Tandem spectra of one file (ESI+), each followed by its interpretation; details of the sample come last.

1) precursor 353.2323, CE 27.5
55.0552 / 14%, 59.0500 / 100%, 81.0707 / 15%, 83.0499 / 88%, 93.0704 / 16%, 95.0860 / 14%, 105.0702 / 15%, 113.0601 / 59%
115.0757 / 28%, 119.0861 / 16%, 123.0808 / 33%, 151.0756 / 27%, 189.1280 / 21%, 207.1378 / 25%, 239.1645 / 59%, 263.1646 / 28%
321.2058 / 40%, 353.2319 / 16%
Ion formula C20H33O5+; adduct and structure open.
Peaks:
- 353.2319 = C20H33O5+ precursor
- 321.2058 = C19H29O4+ (loss of CH4O)
- 263.1646 = C16H23O3+ (loss of C4H10O2)
- 239.1645 = C14H23O3+ (loss of C6H10O2)
- 207.1378 = C13H19O2+ (loss of C7H14O3)
- 189.1280 = C13H17O+ (loss of C7H16O4)
- 151.0756 = C9H11O2+
- 123.0808 = C8H11O+
- 119.0861 = C9H11+
- 115.0757 = C6H11O2+
- 113.0601 = C6H9O2+
- 105.0702 = C8H9+
- 95.0860 = C7H11+
- 93.0704 = C7H9+
- 83.0499 = C5H7O+
- 81.0707 = C6H9+
- 59.0500 = C3H7O+
- 55.0552 = C4H7+

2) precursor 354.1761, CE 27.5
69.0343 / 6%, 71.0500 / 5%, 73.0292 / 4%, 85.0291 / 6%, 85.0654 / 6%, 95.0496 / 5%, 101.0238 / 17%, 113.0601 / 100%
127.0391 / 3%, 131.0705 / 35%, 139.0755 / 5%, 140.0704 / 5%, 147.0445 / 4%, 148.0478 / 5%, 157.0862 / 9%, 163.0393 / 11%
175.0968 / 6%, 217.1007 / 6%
C14H28NO9+; most likely C14H24O9 as [M+NH4]+. No structure assigned.
Peaks:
- 175.0968 = C8H15O4+ (loss of C6H13NO5)
- 163.0393 = C9H7O3+ (loss of C5H21NO6)
- 157.0862 = C8H13O3+ (loss of C6H15NO6)
- 147.0445 = C9H7O2+
- 139.0755 = C8H11O2+
- 131.0705 = C6H11O3+
- 113.0601 = C6H9O2+
- 101.0238 = C4H5O3+
- 95.0496 = C6H7O+
- 85.0654 = C5H9O+
- 85.0291 = C4H5O2+
- 71.0500 = C4H7O+
- 69.0343 = C4H5O+

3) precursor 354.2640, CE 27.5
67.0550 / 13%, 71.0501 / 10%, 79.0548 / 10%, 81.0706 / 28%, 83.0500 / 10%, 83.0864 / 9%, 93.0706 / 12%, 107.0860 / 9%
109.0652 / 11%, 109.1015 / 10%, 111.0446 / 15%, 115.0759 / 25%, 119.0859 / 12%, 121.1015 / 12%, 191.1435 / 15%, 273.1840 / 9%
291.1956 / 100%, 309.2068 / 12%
Ion formula C20H36NO4+; adduct and structure open.
Peaks:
- 309.2068 = C18H29O4+ (loss of C2H7N)
- 291.1956 = C18H27O3+ (loss of C2H9NO)
- 191.1435 = C13H19O+ (loss of C7H17NO3)
- 121.1015 = C9H13+
- 119.0859 = C9H11+
- 115.0759 = C6H11O2+
- 111.0446 = C6H7O2+
- 109.1015 = C8H13+
- 109.0652 = C7H9O+
- 107.0860 = C8H11+
- 93.0706 = C7H9+
- 83.0864 = C6H11+
- 83.0500 = C5H7O+
- 81.0706 = C6H9+
- 79.0548 = C6H7+
- 71.0501 = C4H7O+
- 67.0550 = C5H7+

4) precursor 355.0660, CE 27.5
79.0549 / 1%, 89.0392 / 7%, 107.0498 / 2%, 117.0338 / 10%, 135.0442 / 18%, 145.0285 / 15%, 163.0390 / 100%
Ion formula C15H15O10+; adduct and structure open.
Peaks:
- 163.0390 = C9H7O3+ (loss of C6H8O7)
- 145.0285 = C9H5O2+
- 135.0442 = C8H7O2+
- 117.0338 = C8H5O+
- 89.0392 = C7H5+

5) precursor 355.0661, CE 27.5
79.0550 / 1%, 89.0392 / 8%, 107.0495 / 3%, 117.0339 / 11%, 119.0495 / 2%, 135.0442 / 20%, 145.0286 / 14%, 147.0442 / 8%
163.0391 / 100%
Ion formula C15H15O10+; adduct and structure open.
Peaks:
- 163.0391 = C9H7O3+ (loss of C6H8O7)
- 147.0442 = C9H7O2+
- 145.0286 = C9H5O2+
- 135.0442 = C8H7O2+
- 117.0339 = C8H5O+
- 89.0392 = C7H5+

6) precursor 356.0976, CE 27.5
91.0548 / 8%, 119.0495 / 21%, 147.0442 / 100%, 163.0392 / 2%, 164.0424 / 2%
Ion formula C15H18NO9+; adduct and structure open.
Peaks:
- 147.0442 = C9H7O2+
- 119.0495 = C8H7O+
- 91.0548 = C7H7+

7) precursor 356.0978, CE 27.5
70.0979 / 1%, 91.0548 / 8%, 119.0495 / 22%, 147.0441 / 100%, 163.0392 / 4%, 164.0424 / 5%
Ion formula C15H18NO9+; adduct and structure open.
Peaks:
- 147.0441 = C9H7O2+
- 119.0495 = C8H7O+
- 91.0548 = C7H7+

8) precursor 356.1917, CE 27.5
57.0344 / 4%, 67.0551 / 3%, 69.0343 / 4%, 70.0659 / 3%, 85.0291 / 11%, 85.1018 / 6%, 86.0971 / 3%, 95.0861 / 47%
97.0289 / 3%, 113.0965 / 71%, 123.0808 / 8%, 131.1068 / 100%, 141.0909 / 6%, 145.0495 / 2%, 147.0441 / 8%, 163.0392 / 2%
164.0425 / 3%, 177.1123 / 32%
C14H30NO9+; most likely C14H26O9 as [M+NH4]+. No structure assigned.
Peaks:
- 177.1123 = C8H17O4+ (loss of C6H13NO5)
- 147.0441 = C9H7O2+
- 141.0909 = C8H13O2+
- 131.1068 = C7H15O2+
- 123.0808 = C8H11O+
- 113.0965 = C7H13O+
- 95.0861 = C7H11+
- 85.1018 = C6H13+
- 85.0291 = C4H5O2+
- 69.0343 = C4H5O+

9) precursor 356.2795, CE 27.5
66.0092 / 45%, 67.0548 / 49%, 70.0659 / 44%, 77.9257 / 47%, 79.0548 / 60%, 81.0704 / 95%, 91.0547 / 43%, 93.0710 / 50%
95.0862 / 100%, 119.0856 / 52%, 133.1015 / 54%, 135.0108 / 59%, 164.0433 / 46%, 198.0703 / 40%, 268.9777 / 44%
Ion formula C20H38NO4+; adduct and structure open.
Peaks:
- 133.1015 = C10H13+
- 119.0856 = C9H11+
- 95.0862 = C7H11+
- 93.0710 = C7H9+
- 91.0547 = C7H7+
- 81.0704 = C6H9+
- 79.0548 = C6H7+
- 67.0548 = C5H7+
- 66.0092 = C4H2O+•

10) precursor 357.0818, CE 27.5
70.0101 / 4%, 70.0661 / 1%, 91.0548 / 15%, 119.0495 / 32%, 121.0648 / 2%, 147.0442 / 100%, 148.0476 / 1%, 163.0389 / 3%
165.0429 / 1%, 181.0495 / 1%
Ion formula C15H17O10+; adduct and structure open.
Peaks:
- 147.0442 = C9H7O2+
- 119.0495 = C8H7O+
- 91.0548 = C7H7+

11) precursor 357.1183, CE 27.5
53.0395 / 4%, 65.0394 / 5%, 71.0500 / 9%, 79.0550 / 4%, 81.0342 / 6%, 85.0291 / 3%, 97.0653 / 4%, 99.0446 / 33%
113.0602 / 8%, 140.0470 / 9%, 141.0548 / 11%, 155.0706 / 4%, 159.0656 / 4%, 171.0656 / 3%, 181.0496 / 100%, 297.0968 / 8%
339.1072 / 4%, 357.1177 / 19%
C16H21O9+; most likely C16H20O9 as [M+H]+. No structure assigned.
Peaks:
- 357.1177 = C16H21O9+ precursor
- 297.0968 = C14H17O7+ (loss of C2H4O2)
- 181.0496 = C9H9O4+ (loss of C7H12O5)
- 141.0548 = C7H9O3+
- 113.0602 = C6H9O2+
- 99.0446 = C5H7O2+
- 81.0342 = C5H5O+
- 79.0550 = C6H7+
- 71.0500 = C4H7O+
- 65.0394 = C5H5+

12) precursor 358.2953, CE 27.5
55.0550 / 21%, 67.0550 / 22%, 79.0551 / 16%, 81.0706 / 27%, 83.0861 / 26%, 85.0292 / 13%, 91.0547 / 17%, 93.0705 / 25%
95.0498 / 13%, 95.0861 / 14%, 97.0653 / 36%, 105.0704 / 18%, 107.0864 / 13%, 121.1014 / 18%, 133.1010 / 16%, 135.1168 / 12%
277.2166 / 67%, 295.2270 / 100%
Ion formula C20H40NO4+; adduct and structure open.
Peaks:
- 295.2270 = C18H31O3+ (loss of C2H9NO)
- 277.2166 = C18H29O2+ (loss of C2H11NO2)
- 135.1168 = C10H15+
- 133.1010 = C10H13+
- 121.1014 = C9H13+
- 107.0864 = C8H11+
- 105.0704 = C8H9+
- 97.0653 = C6H9O+
- 95.0861 = C7H11+
- 95.0498 = C6H7O+
- 93.0705 = C7H9+
- 91.0547 = C7H7+
- 85.0292 = C4H5O2+
- 83.0861 = C6H11+
- 81.0706 = C6H9+
- 79.0551 = C6H7+
- 67.0550 = C5H7+
- 55.0550 = C4H7+

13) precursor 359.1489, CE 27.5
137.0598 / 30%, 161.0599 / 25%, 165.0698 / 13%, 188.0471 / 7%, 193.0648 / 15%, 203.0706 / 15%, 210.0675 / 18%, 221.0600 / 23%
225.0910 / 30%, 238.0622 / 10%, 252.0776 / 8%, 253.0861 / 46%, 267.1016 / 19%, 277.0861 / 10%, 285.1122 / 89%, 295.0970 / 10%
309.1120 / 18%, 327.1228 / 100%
C20H23O6+; most likely C20H22O6 as [M+H]+. No structure assigned.
Peaks:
- 327.1228 = C19H19O5+ (loss of CH4O)
- 309.1120 = C19H17O4+ (loss of CH6O2)
- 295.0970 = C18H15O4+ (loss of C2H8O2)
- 285.1122 = C17H17O4+ (loss of C3H6O2)
- 277.0861 = C18H13O3+ (loss of C2H10O3)
- 267.1016 = C17H15O3+ (loss of C3H8O3)
- 253.0861 = C16H13O3+ (loss of C4H10O3)
- 238.0622 = C15H10O3+•
- 225.0910 = C15H13O2+ (loss of C5H10O4)
- 210.0675 = C14H10O2+•
- 203.0706 = C12H11O3+ (loss of C8H12O3)
- 193.0648 = C14H9O+ (loss of C6H14O5)
- 165.0698 = C13H9+ (loss of C7H14O6)
- 161.0599 = C10H9O2+ (loss of C10H14O4)
- 137.0598 = C8H9O2+

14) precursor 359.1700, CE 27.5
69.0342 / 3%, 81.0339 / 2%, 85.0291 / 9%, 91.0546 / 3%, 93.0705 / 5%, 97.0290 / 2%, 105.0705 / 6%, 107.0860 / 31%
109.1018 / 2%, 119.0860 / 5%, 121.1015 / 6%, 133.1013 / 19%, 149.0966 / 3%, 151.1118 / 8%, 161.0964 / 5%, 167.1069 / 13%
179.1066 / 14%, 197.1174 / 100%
C17H27O8+; most likely C17H26O8 as [M+H]+. No structure assigned.
Peaks:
- 197.1174 = C11H17O3+ (loss of C6H10O5)
- 179.1066 = C11H15O2+ (loss of C6H12O6)
- 167.1069 = C10H15O2+ (loss of C7H12O6)
- 161.0964 = C11H13O+ (loss of C6H14O7)
- 151.1118 = C10H15O+
- 133.1013 = C10H13+
- 121.1015 = C9H13+
- 119.0860 = C9H11+
- 107.0860 = C8H11+
- 105.0705 = C8H9+
- 93.0705 = C7H9+
- 85.0291 = C4H5O2+

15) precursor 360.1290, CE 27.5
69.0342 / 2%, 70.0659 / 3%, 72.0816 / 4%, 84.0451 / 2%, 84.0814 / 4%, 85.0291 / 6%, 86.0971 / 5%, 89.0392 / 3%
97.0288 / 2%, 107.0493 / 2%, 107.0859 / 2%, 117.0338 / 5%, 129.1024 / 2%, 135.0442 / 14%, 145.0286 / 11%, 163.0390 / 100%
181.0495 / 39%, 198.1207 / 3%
[M+NH4]+ of C15H18O9: Glucocaffeic acid, O=C(O)C=Cc1ccc(OC2OC(CO)C(O)C(O)C2O)c(O)c1, or an isomer much like it. Class: Organooxygen compounds.
Structure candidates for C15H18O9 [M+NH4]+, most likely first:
- Glucocaffeic acid, O=C(O)C=Cc1ccc(OC2OC(CO)C(O)C(O)C2O)c(O)c1 22%
- Caffeic acid 3-glucoside, O=C(O)C=Cc1ccc(O)c(OC2OC(CO)C(O)C(O)C2O)c1 21%
- Caffeic acid hexoside, O=C(C=Cc1ccc(O)c(O)c1)OC1OC(CO)C(O)C(O)C1O 11%
- none of these 46%
Peaks:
- 181.0495 = C9H9O4+ (loss of C6H13NO5)
- 163.0390 = C9H7O3+ (loss of C6H15NO6)
- 145.0286 = C9H5O2+
- 135.0442 = C8H7O2+
- 117.0338 = C8H5O+
- 85.0291 = C4H5O2+

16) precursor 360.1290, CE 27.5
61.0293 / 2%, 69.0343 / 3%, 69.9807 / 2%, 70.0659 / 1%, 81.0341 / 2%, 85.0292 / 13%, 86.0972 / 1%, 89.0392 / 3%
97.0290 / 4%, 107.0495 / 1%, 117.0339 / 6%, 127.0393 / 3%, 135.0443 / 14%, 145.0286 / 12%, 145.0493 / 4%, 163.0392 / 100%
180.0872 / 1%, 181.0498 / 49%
[M+NH4]+ of C15H18O9: Glucocaffeic acid, O=C(O)C=Cc1ccc(OC2OC(CO)C(O)C(O)C2O)c(O)c1, or an isomer much like it. Class: Organooxygen compounds.
Structure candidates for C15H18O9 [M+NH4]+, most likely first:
- Glucocaffeic acid, O=C(O)C=Cc1ccc(OC2OC(CO)C(O)C(O)C2O)c(O)c1 22%
- Caffeic acid 3-glucoside, O=C(O)C=Cc1ccc(O)c(OC2OC(CO)C(O)C(O)C2O)c1 21%
- Caffeic acid hexoside, O=C(C=Cc1ccc(O)c(O)c1)OC1OC(CO)C(O)C(O)C1O 11%
- none of these 46%
Peaks:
- 181.0498 = C9H9O4+ (loss of C6H13NO5)
- 163.0392 = C9H7O3+ (loss of C6H15NO6)
- 145.0286 = C9H5O2+
- 135.0443 = C8H7O2+
- 117.0339 = C8H5O+
- 85.0292 = C4H5O2+

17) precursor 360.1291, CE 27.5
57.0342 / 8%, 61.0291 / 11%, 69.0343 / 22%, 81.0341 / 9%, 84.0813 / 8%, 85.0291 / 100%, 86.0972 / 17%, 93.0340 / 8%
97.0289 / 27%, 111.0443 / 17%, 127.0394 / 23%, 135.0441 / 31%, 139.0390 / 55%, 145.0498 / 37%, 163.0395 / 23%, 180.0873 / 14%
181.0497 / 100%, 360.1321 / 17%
Ion formula C15H22NO9+; adduct and structure open.
Peaks:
- 360.1321 = C15H22NO9+ precursor
- 181.0497 = C9H9O4+ (loss of C6H13NO5)
- 180.0873 = C6H14NO5+ (loss of C9H8O4)
- 163.0395 = C9H7O3+ (loss of C6H15NO6)
- 145.0498 = C6H9O4+
- 139.0390 = C7H7O3+
- 135.0441 = C8H7O2+
- 127.0394 = C6H7O3+
- 111.0443 = C6H7O2+
- 97.0289 = C5H5O2+
- 93.0340 = C6H5O+
- 85.0291 = C4H5O2+
- 81.0341 = C5H5O+
- 69.0343 = C4H5O+
- 61.0291 = C2H5O2+
- 57.0342 = C3H5O+

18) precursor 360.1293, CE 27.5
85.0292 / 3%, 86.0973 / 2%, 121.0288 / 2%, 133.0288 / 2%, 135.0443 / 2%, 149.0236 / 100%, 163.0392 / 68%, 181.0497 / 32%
Ion formula C15H22NO9+; adduct and structure open. Class: Organooxygen compounds.
Peaks:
- 181.0497 = C9H9O4+ (loss of C6H13NO5)
- 163.0392 = C9H7O3+ (loss of C6H15NO6)
- 149.0236 = C8H5O3+

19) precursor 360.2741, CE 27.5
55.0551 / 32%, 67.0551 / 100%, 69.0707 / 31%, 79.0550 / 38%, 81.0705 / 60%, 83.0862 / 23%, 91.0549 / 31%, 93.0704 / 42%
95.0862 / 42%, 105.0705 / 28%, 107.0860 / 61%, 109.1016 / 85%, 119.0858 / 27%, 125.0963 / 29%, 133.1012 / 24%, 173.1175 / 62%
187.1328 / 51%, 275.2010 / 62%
C19H38NO5+; most likely C19H34O5 as [M+NH4]+. No structure assigned. Class: Fatty Acyls.
Peaks:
- 275.2010 = C18H27O2+ (loss of CH11NO3)
- 187.1328 = C10H19O3+ (loss of C9H19NO2)
- 173.1175 = C9H17O3+ (loss of C10H21NO2)
- 133.1012 = C10H13+
- 125.0963 = C8H13O+
- 119.0858 = C9H11+
- 109.1016 = C8H13+
- 107.0860 = C8H11+
- 105.0705 = C8H9+
- 95.0862 = C7H11+
- 93.0704 = C7H9+
- 91.0549 = C7H7+
- 83.0862 = C6H11+
- 81.0705 = C6H9+
- 79.0550 = C6H7+
- 69.0707 = C5H9+
- 67.0551 = C5H7+
- 55.0551 = C4H7+

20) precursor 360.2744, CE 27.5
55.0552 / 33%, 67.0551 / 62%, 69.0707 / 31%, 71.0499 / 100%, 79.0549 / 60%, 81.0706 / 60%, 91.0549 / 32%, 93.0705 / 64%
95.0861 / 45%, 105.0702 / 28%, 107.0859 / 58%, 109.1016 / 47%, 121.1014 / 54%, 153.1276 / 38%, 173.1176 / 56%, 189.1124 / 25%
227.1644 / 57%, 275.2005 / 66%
C19H38NO5+; most likely C19H34O5 as [M+NH4]+. No structure assigned. Class: Fatty Acyls.
Peaks:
- 275.2005 = C18H27O2+ (loss of CH11NO3)
- 227.1644 = C13H23O3+ (loss of C6H15NO2)
- 189.1124 = C9H17O4+ (loss of C10H21NO)
- 173.1176 = C9H17O3+ (loss of C10H21NO2)
- 153.1276 = C10H17O+
- 121.1014 = C9H13+
- 109.1016 = C8H13+
- 107.0859 = C8H11+
- 105.0702 = C8H9+
- 95.0861 = C7H11+
- 93.0705 = C7H9+
- 91.0549 = C7H7+
- 81.0706 = C6H9+
- 79.0549 = C6H7+
- 71.0499 = C4H7O+
- 69.0707 = C5H9+
- 67.0551 = C5H7+
- 55.0552 = C4H7+

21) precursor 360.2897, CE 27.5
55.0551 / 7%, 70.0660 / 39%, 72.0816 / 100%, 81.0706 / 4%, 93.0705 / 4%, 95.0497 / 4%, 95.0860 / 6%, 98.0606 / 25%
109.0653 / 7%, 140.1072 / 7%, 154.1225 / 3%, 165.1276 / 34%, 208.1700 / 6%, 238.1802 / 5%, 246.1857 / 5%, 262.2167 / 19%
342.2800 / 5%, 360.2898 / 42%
Ion formula C23H38NO2+; adduct and structure open.
Peaks:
- 360.2898 = C23H38NO2+ precursor
- 342.2800 = C23H36NO+ (loss of H2O)
- 262.2167 = C17H28NO+ (loss of C6H10O)
- 246.1857 = C16H24NO+ (loss of C7H14O)
- 238.1802 = C14H24NO2+ (loss of C9H14)
- 208.1700 = C13H22NO+ (loss of C10H16O)
- 165.1276 = C11H17O+ (loss of C12H21NO)
- 140.1072 = C8H14NO+
- 109.0653 = C7H9O+
- 98.0606 = C5H8NO+
- 95.0860 = C7H11+
- 95.0497 = C6H7O+
- 81.0706 = C6H9+
- 72.0816 = C4H10N+
- 70.0660 = C4H8N+
- 55.0551 = C4H7+

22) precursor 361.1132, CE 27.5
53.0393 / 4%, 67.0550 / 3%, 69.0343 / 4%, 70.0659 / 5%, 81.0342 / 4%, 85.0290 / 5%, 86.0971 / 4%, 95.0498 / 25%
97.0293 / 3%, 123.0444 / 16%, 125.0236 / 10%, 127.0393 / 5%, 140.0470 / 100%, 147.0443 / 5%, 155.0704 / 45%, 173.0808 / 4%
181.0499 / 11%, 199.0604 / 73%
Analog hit: 1-O-(3,4,5-Trimethoxybenzoyl)-b-D-glucopyranoside | COc1cc(C(=O)OC2OC(CO)C(O)C(O)C2O)cc(OC)c1OC | [M+H]+ | delta -14.0157 | -CH2. That gives C15H20O10 ([M+H]+). Treat the relationship as a lead only.
Peaks:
- 199.0604 = C9H11O5+ (loss of C6H10O5)
- 181.0499 = C9H9O4+ (loss of C6H12O6)
- 155.0704 = C8H11O3+
- 140.0470 = C7H8O3+•
- 125.0236 = C6H5O3+
- 123.0444 = C7H7O2+
- 97.0293 = C5H5O2+
- 95.0498 = C6H7O+
- 81.0342 = C5H5O+

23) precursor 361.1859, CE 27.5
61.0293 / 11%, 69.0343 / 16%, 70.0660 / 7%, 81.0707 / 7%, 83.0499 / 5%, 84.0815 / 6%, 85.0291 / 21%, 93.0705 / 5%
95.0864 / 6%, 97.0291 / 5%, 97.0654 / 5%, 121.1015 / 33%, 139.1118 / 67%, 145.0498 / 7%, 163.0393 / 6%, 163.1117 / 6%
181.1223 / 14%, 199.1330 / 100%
C17H29O8+; most likely C17H28O8 as [M+H]+. No structure assigned.
Peaks:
- 199.1330 = C11H19O3+ (loss of C6H10O5)
- 181.1223 = C11H17O2+ (loss of C6H12O6)
- 163.1117 = C11H15O+ (loss of C6H14O7)
- 163.0393 = C9H7O3+ (loss of C8H22O5)
- 145.0498 = C6H9O4+
- 139.1118 = C9H15O+
- 121.1015 = C9H13+
- 97.0654 = C6H9O+
- 97.0291 = C5H5O2+
- 95.0864 = C7H11+
- 93.0705 = C7H9+
- 85.0291 = C4H5O2+
- 83.0499 = C5H7O+
- 81.0707 = C6H9+
- 69.0343 = C4H5O+
- 61.0293 = C2H5O2+

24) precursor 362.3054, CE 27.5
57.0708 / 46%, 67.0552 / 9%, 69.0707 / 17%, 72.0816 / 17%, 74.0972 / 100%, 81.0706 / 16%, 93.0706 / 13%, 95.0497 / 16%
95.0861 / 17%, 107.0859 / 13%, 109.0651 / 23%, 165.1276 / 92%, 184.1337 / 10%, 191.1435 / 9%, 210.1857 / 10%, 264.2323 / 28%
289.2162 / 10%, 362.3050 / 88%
Ion formula C23H40NO2+; adduct and structure open.
Peaks:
- 362.3050 = C23H40NO2+ precursor
- 289.2162 = C19H29O2+ (loss of C4H11N)
- 264.2323 = C17H30NO+ (loss of C6H10O)
- 210.1857 = C13H24NO+ (loss of C10H16O)
- 191.1435 = C13H19O+ (loss of C10H21NO)
- 184.1337 = C10H18NO2+ (loss of C13H22)
- 165.1276 = C11H17O+ (loss of C12H23NO)
- 109.0651 = C7H9O+
- 107.0859 = C8H11+
- 95.0861 = C7H11+
- 95.0497 = C6H7O+
- 93.0706 = C7H9+
- 81.0706 = C6H9+
- 74.0972 = C4H12N+
- 72.0816 = C4H10N+
- 69.0707 = C5H9+
- 67.0552 = C5H7+
- 57.0708 = C4H9+

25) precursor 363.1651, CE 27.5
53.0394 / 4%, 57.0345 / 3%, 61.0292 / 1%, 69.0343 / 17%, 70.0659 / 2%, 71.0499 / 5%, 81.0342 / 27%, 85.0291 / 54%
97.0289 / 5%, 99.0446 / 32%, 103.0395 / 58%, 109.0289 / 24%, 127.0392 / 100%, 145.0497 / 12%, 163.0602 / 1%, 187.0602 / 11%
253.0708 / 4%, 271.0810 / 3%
Ion formula C16H27O9+; adduct and structure open.
Peaks:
- 187.0602 = C8H11O5+ (loss of C8H16O4)
- 145.0497 = C6H9O4+
- 127.0392 = C6H7O3+
- 109.0289 = C6H5O2+
- 103.0395 = C4H7O3+
- 99.0446 = C5H7O2+
- 97.0289 = C5H5O2+
- 85.0291 = C4H5O2+
- 81.0342 = C5H5O+
- 71.0499 = C4H7O+
- 69.0343 = C4H5O+
- 53.0394 = C4H5+

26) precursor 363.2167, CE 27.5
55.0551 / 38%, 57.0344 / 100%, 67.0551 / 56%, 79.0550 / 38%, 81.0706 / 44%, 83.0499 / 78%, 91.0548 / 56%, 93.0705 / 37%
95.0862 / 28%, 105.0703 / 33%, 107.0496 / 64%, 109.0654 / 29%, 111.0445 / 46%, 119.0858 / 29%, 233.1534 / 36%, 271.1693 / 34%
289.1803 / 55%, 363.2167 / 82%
Ion formula C21H31O5+; adduct and structure open.
Peaks:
- 363.2167 = C21H31O5+ precursor
- 289.1803 = C18H25O3+ (loss of C3H6O2)
- 271.1693 = C18H23O2+ (loss of C3H8O3)
- 233.1534 = C15H21O2+ (loss of C6H10O3)
- 119.0858 = C9H11+
- 111.0445 = C6H7O2+
- 109.0654 = C7H9O+
- 107.0496 = C7H7O+
- 105.0703 = C8H9+
- 95.0862 = C7H11+
- 93.0705 = C7H9+
- 91.0548 = C7H7+
- 83.0499 = C5H7O+
- 81.0706 = C6H9+
- 79.0550 = C6H7+
- 67.0551 = C5H7+
- 57.0344 = C3H5O+
- 55.0551 = C4H7+

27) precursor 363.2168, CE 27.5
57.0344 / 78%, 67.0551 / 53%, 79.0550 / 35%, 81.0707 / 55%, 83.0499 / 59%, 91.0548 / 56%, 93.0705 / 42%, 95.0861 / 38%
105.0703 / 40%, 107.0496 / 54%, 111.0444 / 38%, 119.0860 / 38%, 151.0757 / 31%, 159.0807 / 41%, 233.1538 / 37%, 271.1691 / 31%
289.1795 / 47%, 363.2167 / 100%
Ion formula C21H31O5+; adduct and structure open.
Peaks:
- 363.2167 = C21H31O5+ precursor
- 289.1795 = C18H25O3+ (loss of C3H6O2)
- 271.1691 = C18H23O2+ (loss of C3H8O3)
- 233.1538 = C15H21O2+ (loss of C6H10O3)
- 159.0807 = C11H11O+
- 151.0757 = C9H11O2+
- 119.0860 = C9H11+
- 111.0444 = C6H7O2+
- 107.0496 = C7H7O+
- 105.0703 = C8H9+
- 95.0861 = C7H11+
- 93.0705 = C7H9+
- 91.0548 = C7H7+
- 83.0499 = C5H7O+
- 81.0707 = C6H9+
- 79.0550 = C6H7+
- 67.0551 = C5H7+
- 57.0344 = C3H5O+

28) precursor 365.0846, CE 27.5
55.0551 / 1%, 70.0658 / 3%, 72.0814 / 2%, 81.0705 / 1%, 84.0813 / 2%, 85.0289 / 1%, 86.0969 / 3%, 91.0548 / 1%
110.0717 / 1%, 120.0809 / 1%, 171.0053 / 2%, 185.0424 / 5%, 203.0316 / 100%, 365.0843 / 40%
C15H18NaO9+; most likely C15H18O9 as [M+Na]+. No structure assigned. Class: Organooxygen compounds.
Peaks:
- 365.0843 = C15H18NaO9+ precursor
- 203.0316 = C9H8NaO4+ (loss of C6H10O5)
- 185.0424 = C6H10NaO5+ (loss of C9H8O4)

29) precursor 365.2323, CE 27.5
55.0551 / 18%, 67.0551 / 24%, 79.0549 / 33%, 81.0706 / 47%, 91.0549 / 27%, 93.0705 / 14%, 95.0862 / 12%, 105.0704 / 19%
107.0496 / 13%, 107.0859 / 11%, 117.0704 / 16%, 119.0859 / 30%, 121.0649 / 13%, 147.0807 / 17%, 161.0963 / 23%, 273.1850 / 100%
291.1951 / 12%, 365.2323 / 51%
Ion formula C21H33O5+; adduct and structure open.
Peaks:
- 365.2323 = C21H33O5+ precursor
- 273.1850 = C18H25O2+ (loss of C3H8O3)
- 161.0963 = C11H13O+
- 147.0807 = C10H11O+
- 121.0649 = C8H9O+
- 119.0859 = C9H11+
- 117.0704 = C9H9+
- 107.0859 = C8H11+
- 107.0496 = C7H7O+
- 105.0704 = C8H9+
- 95.0862 = C7H11+
- 93.0705 = C7H9+
- 91.0549 = C7H7+
- 81.0706 = C6H9+
- 79.0549 = C6H7+
- 67.0551 = C5H7+
- 55.0551 = C4H7+

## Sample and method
Species named by the depositors: Begonia cucullata
Acquired on: Q Exactive
Study: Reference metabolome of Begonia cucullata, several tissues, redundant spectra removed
